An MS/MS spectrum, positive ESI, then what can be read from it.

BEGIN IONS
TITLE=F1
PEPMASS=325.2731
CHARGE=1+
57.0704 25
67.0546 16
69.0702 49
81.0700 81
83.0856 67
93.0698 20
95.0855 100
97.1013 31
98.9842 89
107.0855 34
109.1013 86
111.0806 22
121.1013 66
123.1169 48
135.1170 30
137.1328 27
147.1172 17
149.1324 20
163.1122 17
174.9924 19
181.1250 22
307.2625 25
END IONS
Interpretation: The ion is C20H37O3+. Confidence 0.97. Elutes at 283 s.
Peak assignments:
- 57.0704 = C4H9+
- 67.0546 = C5H7+
- 69.0702 = C5H9+
- 81.0700 = C6H9+
- 83.0856 = C6H11+
- 93.0698 = C7H9+
- 95.0855 = C7H11+
- 97.1013 = C7H13+
- 107.0855 = C8H11+
- 109.1013 = C8H13+
- 111.0806 = C7H11O+
- 121.1013 = C9H13+
- 123.1169 = C9H15+
- 135.1170 = C10H15+
- 137.1328 = C10H17+
- 147.1172 = C11H15+
- 149.1324 = C11H17+
- 163.1122 = C11H15O+
- 307.2625 = C20H35O2+ (loss of H2O)

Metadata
Sample origin: Mus musculus
Mass spectrometer: Q-Exactive
Preparation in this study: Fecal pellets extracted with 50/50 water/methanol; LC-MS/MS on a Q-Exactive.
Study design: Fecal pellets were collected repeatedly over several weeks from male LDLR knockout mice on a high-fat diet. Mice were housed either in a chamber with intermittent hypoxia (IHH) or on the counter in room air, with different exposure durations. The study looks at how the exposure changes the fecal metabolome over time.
Sample metadata: medium: high-fat diet; genotype: LDLR knockout; setting: In chamber; latitude and longitude as deposited: 32.84 N, 117.26 W; material: feces; extract: 50/50 water/methanol; time: collection 1; cage: 9; dose: 4 weeks; treatment: intermittent hypoxia (IHH)
Title: Mouse Fecal Metabolites
Keywords: Mouse, Fecal, Feces
